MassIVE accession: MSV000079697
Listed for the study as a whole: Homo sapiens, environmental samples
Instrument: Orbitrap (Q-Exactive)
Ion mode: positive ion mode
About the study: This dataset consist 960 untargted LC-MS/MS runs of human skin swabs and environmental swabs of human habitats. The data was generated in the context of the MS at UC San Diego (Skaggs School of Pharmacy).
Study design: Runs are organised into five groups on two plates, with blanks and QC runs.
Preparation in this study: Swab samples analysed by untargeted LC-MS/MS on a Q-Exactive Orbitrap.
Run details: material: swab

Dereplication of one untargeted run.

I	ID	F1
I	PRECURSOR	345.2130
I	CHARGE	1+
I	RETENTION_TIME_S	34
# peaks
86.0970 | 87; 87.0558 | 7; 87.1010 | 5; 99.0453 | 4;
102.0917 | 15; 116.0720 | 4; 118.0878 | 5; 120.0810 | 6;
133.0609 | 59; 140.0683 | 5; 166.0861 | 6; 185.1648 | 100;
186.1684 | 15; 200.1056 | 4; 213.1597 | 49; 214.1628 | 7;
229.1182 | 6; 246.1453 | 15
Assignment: Ion C15H29N4O5+, likely [M+H]+ of C15H28N4O5; structure open. Class: Polypeptides. Estimated probability 0.96.
Annotated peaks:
- m/z 86.0970 C5H12N+
- m/z 87.0558 C3H7N2O+
- m/z 102.0917 C5H12NO+
- m/z 120.0810 C8H10N+
- m/z 133.0609 C4H9N2O3+
- m/z 166.0861 C9H12NO2+
- m/z 185.1648 C10H21N2O+
- m/z 213.1597 C11H21N2O2+
- m/z 229.1182 C10H17N2O4+
- m/z 246.1453 C10H20N3O4+ loss of C5H9NO
Structure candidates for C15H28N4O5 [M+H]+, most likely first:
- Val-Leu-Asn, CC(C)CC(NC(=O)C(N)C(C)C)C(=O)NC(CC(N)=O)C(=O)O, p=21%
- Val-Ile-Asn, CCC(C)C(NC(=O)C(N)C(C)C)C(=O)NC(CC(N)=O)C(=O)O, p=8%
- none of these, p=71%

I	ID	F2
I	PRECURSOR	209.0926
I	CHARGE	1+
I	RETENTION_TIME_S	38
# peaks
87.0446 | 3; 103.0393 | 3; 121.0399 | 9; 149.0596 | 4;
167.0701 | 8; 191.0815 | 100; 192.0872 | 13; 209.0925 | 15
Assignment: Best ion formula, uncertain: C10H13N2O3+. Estimated probability 0.56.
Annotated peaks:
- m/z 121.0399 C6H5N2O+ loss of C4H8O2
- m/z 167.0701 C9H11O3+ loss of CH2N2
- m/z 191.0815 C10H11N2O2+ loss of H2O
- m/z 209.0925 C10H13N2O3+ (precursor)

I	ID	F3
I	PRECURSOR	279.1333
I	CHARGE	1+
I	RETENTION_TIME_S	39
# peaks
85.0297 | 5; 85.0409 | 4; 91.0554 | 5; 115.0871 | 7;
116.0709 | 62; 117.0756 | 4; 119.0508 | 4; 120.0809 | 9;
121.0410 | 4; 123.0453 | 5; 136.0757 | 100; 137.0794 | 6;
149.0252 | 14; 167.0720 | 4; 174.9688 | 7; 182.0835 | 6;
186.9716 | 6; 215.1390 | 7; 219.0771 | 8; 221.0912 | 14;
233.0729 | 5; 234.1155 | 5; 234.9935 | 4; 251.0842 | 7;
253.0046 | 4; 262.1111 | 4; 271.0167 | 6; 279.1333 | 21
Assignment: Ion C14H19N2O4+, likely [M+H]+ of C14H18N2O4; structure open. Class: Carboxylic acids and derivatives. Estimated probability 0.97.
Annotated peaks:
- m/z 115.0871 C5H11N2O+
- m/z 116.0709 C5H10NO2+
- m/z 120.0809 C8H10N+
- m/z 136.0757 C8H10NO+
- m/z 219.0771 C11H11N2O3+ loss of C3H8O
- m/z 221.0912 C11H13N2O3+ loss of C3H6O
- m/z 279.1333 C14H19N2O4+ (precursor)
Structure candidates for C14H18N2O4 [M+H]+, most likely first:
- tyrosyl-proline, NC(Cc1ccc(O)cc1)C(=O)N1CCCC1C(=O)O, p=17%
- none of these, p=83%

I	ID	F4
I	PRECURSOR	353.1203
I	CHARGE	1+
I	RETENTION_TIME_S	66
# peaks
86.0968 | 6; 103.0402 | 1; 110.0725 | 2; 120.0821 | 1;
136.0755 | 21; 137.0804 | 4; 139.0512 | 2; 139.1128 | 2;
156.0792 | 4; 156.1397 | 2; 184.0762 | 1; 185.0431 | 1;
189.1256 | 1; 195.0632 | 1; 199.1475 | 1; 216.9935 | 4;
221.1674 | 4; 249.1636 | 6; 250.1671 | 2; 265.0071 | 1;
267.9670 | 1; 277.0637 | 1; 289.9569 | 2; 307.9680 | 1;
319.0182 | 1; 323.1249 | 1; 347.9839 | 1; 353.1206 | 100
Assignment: Unknown.

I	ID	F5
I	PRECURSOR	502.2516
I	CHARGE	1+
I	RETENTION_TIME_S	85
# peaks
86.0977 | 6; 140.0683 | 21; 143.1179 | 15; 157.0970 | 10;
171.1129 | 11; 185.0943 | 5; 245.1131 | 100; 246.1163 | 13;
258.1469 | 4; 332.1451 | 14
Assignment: Ion C21H36N5O9+, likely [M+H]+ of C21H35N5O9; structure open. Class: Polypeptides. Estimated probability 0.98.
Annotated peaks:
- m/z 143.1179 C7H15N2O+
- m/z 157.0970 C7H13N2O2+
- m/z 171.1129 C8H15N2O2+
- m/z 245.1131 C10H17N2O5+
- m/z 332.1451 C13H22N3O7+

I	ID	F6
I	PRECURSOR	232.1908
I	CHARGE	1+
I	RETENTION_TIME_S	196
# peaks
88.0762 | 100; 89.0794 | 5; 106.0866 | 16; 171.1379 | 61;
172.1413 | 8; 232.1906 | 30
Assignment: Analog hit: Lauryl diethanolamide | CCCCCCCCCCCC(=O)N(CCO)CCO | [M+H]+ | delta -56.0626 | -C4H8. Likely C12H25NO3, observed as [M+H]+. The scaffold is a hypothesis.
Annotated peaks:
- m/z 88.0762 C4H10NO+
- m/z 106.0866 C4H12NO2+
- m/z 171.1379 C10H19O2+ loss of C2H7NO
- m/z 232.1906 C12H26NO3+ (precursor)

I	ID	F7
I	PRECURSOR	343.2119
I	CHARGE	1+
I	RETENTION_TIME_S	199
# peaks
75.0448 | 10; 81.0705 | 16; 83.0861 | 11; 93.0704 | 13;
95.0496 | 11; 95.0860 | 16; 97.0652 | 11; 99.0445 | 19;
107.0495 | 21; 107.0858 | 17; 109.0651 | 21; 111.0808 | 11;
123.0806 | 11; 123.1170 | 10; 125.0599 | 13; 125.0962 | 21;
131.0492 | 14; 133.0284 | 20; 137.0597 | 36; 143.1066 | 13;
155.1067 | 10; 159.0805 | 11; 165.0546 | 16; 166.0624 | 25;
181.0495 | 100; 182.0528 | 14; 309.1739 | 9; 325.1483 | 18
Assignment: Ion formula C18H31O6+; adduct and structure open. This ion alone may not settle the call. Estimated probability 0.92.
Annotated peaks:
- m/z 75.0448 C3H7O2+
- m/z 81.0705 C6H9+
- m/z 83.0861 C6H11+
- m/z 93.0704 C7H9+
- m/z 95.0496 C6H7O+
- m/z 95.0860 C7H11+
- m/z 97.0652 C6H9O+
- m/z 99.0445 C5H7O2+
- m/z 107.0495 C7H7O+
- m/z 107.0858 C8H11+
- m/z 109.0651 C7H9O+
- m/z 111.0808 C7H11O+
- m/z 123.0806 C8H11O+
- m/z 123.1170 C9H15+
- m/z 125.0599 C7H9O2+
- m/z 125.0962 C8H13O+
- m/z 131.0492 C9H7O+
- m/z 133.0284 C8H5O2+
- m/z 137.0597 C8H9O2+
- m/z 143.1066 C8H15O2+
- m/z 155.1067 C9H15O2+
- m/z 159.0805 C11H11O+
- m/z 165.0546 C9H9O3+
- m/z 166.0624 C9H10O3+•
- m/z 181.0495 C9H9O4+

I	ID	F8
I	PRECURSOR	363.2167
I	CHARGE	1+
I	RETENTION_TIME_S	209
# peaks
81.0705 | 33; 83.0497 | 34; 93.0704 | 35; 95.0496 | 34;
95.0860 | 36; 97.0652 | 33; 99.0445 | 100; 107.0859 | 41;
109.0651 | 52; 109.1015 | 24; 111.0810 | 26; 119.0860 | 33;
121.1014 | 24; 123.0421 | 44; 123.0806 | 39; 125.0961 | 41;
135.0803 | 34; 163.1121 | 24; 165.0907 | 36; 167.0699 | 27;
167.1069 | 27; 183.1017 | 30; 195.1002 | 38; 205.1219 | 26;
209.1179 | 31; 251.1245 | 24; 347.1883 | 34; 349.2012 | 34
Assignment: Ion formula C21H31O5+; adduct and structure open. Estimated probability 0.94.
Annotated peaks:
- m/z 81.0705 C6H9+
- m/z 83.0497 C5H7O+
- m/z 93.0704 C7H9+
- m/z 95.0496 C6H7O+
- m/z 95.0860 C7H11+
- m/z 97.0652 C6H9O+
- m/z 99.0445 C5H7O2+
- m/z 107.0859 C8H11+
- m/z 109.0651 C7H9O+
- m/z 109.1015 C8H13+
- m/z 111.0810 C7H11O+
- m/z 119.0860 C9H11+
- m/z 121.1014 C9H13+
- m/z 123.0806 C8H11O+
- m/z 125.0961 C8H13O+
- m/z 135.0803 C9H11O+
- m/z 163.1121 C11H15O+
- m/z 165.0907 C10H13O2+
- m/z 167.0699 C9H11O3+
- m/z 167.1069 C10H15O2+
- m/z 183.1017 C10H15O3+
- m/z 205.1219 C13H17O2+
- m/z 209.1179 C12H17O3+
- m/z 349.2012 C20H29O5+ loss of CH2

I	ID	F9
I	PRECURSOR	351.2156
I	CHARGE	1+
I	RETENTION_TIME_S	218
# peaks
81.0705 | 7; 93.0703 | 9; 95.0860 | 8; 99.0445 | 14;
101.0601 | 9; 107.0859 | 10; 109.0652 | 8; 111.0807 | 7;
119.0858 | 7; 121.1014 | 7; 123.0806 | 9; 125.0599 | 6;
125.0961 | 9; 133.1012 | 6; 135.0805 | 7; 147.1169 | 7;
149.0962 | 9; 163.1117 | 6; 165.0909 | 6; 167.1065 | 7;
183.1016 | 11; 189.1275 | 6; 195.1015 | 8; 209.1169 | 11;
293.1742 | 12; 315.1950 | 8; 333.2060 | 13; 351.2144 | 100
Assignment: Unassigned.

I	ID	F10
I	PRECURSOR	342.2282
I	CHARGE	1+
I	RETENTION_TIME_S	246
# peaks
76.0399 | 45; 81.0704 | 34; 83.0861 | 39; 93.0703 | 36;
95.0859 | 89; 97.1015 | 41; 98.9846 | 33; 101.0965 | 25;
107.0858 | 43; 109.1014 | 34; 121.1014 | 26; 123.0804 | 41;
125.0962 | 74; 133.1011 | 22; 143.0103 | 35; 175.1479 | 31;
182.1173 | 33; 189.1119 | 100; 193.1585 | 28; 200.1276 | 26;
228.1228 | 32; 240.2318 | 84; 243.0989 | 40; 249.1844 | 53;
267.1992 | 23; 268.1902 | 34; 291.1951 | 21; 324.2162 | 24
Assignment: Best ion formula, uncertain: C18H32NO5+. Estimated probability 0.74.
Annotated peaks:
- m/z 76.0399 C2H6NO2+
- m/z 81.0704 C6H9+
- m/z 83.0861 C6H11+
- m/z 93.0703 C7H9+
- m/z 95.0859 C7H11+
- m/z 97.1015 C7H13+
- m/z 101.0965 C6H13O+
- m/z 107.0858 C8H11+
- m/z 109.1014 C8H13+
- m/z 121.1014 C9H13+
- m/z 123.0804 C8H11O+
- m/z 125.0962 C8H13O+
- m/z 133.1011 C10H13+
- m/z 175.1479 C13H19+
- m/z 182.1173 C10H16NO2+
- m/z 189.1119 C9H17O4+
- m/z 193.1585 C13H21O+
- m/z 200.1276 C10H18NO3+
- m/z 228.1228 C11H18NO4+
- m/z 240.2318 C15H30NO+
- m/z 249.1844 C16H25O2+ loss of C2H7NO3
- m/z 268.1902 C15H26NO3+ loss of C3H6O2
- m/z 324.2162 C18H30NO4+ loss of H2O

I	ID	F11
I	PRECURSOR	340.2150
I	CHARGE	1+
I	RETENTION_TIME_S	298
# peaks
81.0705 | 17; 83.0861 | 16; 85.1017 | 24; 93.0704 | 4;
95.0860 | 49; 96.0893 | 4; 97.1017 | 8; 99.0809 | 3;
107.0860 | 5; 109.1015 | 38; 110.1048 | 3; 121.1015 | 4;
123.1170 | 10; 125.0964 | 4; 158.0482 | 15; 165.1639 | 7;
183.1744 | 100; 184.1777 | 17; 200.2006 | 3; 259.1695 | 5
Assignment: Ion C15H34NO5S+, likely [M+NH4]+ of C15H30O5S; structure open. This ion alone may not settle the call. Estimated probability 0.91.
Annotated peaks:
- m/z 81.0705 C6H9+
- m/z 83.0861 C6H11+
- m/z 85.1017 C6H13+
- m/z 95.0860 C7H11+
- m/z 97.1017 C7H13+
- m/z 107.0860 C8H11+
- m/z 109.1015 C8H13+
- m/z 123.1170 C9H15+
- m/z 165.1639 C12H21+
- m/z 183.1744 C12H23O+

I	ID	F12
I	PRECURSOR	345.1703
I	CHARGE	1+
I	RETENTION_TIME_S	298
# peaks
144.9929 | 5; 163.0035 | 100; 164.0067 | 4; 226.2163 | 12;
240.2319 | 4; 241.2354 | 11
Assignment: Ion C15H30NaO5S+, likely [M+Na]+ of C15H30O5S; structure open. Class: Fatty Acyls. Estimated probability 0.98.
Annotated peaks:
- m/z 144.9929 C3H6NaO3S+
Structure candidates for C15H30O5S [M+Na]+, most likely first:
- 1-dodecanoyloxypropane-1-sulfonic acid, CCCCCCCCCCCC(=O)OC(CC)S(=O)(=O)O, p=6%
- 2-hydroxypropylsulfonyl dodecanoate, CCCCCCCCCCCC(=O)OS(=O)(=O)CC(C)O, p=4%
- none of these, p=90%

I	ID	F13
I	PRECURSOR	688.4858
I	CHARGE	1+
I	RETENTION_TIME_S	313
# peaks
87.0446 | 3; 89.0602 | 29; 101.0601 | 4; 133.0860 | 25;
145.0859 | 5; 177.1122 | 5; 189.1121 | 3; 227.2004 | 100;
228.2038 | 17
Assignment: Ion C33H70NO13+, likely [M+NH4]+ of C33H66O13; structure open. Estimated probability 0.98.
Annotated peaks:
- m/z 89.0602 C4H9O2+
- m/z 133.0860 C6H13O3+
- m/z 145.0859 C7H13O3+
- m/z 177.1122 C8H17O4+
- m/z 227.2004 C14H27O2+
Structure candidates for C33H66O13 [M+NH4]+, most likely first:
- CCCCCCCCCCCC(=O)OCCOCCOCCOCCOCCOCC(O)COCCOCCOCCOCCO (in silico), p=9%
- CCCCCCCCCCCC(=O)OCCOCCOCCOCCOCCOCCOCCOCCOCCOCC(O)CO (in silico), p=5%
- none of these, p=86%

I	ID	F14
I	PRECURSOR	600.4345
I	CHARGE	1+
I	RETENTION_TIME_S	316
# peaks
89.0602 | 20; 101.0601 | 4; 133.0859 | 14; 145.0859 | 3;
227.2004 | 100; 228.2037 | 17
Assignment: Ion C29H62NO11+, likely [M+NH4]+ of C29H58O11; structure open. Estimated probability 0.96.
Annotated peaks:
- m/z 89.0602 C4H9O2+
- m/z 101.0601 C5H9O2+
- m/z 133.0859 C6H13O3+
- m/z 227.2004 C14H27O2+
Structure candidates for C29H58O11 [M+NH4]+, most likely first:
- CCCCCCCCCCCC(=O)OCCOCCOCCOCCOCC(O)COCCOCCOCCO (in silico), p=5%
- CCCCCCCCCCCC(=O)OCCOCC(O)COCCOCCOCCOCCOCCOCCO (in silico), p=4%
- CCCCCCCCCCCC(=O)OCCOCCOCCOCCOCCOCCOCCOCC(O)CO (in silico), p=3%
- CCCCCCCCCCCC(=O)OCCOCCOCCOCC(O)COCCOCCOCCOCCO (in silico), p=3%
- none of these, p=85%

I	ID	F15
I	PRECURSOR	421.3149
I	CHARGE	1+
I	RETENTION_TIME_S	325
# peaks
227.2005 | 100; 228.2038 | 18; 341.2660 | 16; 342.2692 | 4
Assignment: Ion C22H45O7+, likely [M+H]+ of C22H44O7; structure open. Estimated probability 0.92.
Annotated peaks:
- m/z 227.2005 C14H27O2+
Structure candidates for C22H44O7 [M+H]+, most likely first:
- CCCCCCCCCCCC(=O)OCCOCCOCCOCCOCCO, p=17%
- none of these, p=83%

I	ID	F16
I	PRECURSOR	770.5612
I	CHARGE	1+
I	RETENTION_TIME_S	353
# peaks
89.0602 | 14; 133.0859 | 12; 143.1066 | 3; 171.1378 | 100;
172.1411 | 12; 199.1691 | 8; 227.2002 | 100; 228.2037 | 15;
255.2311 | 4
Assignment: Ion C39H80NO13+, likely [M+NH4]+ of C39H76O13; structure open. Estimated probability 0.98.
Annotated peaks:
- m/z 89.0602 C4H9O2+
- m/z 133.0859 C6H13O3+
- m/z 171.1378 C10H19O2+
- m/z 199.1691 C12H23O2+
- m/z 227.2002 C14H27O2+
Structure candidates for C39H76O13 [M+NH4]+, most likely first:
- CCCCCCCCCCCC(=O)OCCOCCOCCOCCOCCOCCOCCOCCOCCOCCOC(=O)CCCCCC, p=14%
- CCCCCCCCCCC(=O)OCCOCCOCCOCCOCCOCCOCCOCCOCCOCCOC(=O)CCCCCCC (in silico), p=6%
- none of these, p=80%

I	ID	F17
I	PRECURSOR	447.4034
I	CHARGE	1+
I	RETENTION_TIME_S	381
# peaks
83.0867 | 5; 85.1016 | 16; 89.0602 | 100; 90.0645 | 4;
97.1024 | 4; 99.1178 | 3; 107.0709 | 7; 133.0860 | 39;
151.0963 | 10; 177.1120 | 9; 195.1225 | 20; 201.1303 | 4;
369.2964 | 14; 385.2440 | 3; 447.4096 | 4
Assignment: Ion C26H55O5+, likely [M+H]+ of C26H54O5; structure open. Estimated probability 0.93.
Annotated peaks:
- m/z 85.1016 C6H13+
- m/z 107.0709 C4H11O3+
- m/z 151.0963 C6H15O4+
- m/z 195.1225 C8H19O5+
- m/z 447.4096 C26H55O5+ (precursor)
Structure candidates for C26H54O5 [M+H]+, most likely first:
- 2-[2-[2-(2-octadecoxyethoxy)ethoxy]ethoxy]ethanol, CCCCCCCCCCCCCCCCCCOCCOCCOCCOCCO, p=49%
- none of these, p=51%

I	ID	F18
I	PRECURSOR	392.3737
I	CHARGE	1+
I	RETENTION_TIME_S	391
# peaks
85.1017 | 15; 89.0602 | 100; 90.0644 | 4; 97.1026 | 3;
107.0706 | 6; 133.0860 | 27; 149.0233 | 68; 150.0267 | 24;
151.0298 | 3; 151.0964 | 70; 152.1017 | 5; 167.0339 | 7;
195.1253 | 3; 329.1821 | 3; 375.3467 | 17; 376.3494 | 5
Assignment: Ion C22H50NO4+, likely [M+NH4]+ of C22H46O4; structure open. Estimated probability 0.91.
Annotated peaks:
- m/z 85.1017 C6H13+
- m/z 107.0706 C4H11O3+
- m/z 151.0964 C6H15O4+
- m/z 375.3467 C22H47O4+ loss of NH3
Structure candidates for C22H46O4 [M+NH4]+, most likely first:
- 2-[2-(2-hexadecoxyethoxy)ethoxy]ethanol, CCCCCCCCCCCCCCCCOCCOCCOCCO, p=52%
- 2-[2-[2-(2-hexyldecoxy)ethoxy]ethoxy]ethanol, CCCCCCCCC(CCCCCC)COCCOCCOCCO, p=4%
- CC(C)CCCCCCCCCCCCCOCCOCCOCCO (in silico), p=3%
- none of these, p=41%
